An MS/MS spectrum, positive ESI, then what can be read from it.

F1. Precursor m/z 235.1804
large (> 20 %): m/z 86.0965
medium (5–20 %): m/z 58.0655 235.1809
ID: C14H23N2O+; most likely C14H22N2O as [M+H]+. No structure assigned. Elutes at 5.8 min.
Annotated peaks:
- m/z 235.1809 precursor
- m/z 86.0965 C5H12N+
- m/z 58.0655 C3H8N+

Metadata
Source: Homo sapiens
MS platform: Q Exactive
Study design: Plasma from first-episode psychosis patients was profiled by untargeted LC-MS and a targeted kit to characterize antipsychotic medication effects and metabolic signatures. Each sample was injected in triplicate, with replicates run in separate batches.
Clinical group: first episode psychosis
Material: plasma
Study: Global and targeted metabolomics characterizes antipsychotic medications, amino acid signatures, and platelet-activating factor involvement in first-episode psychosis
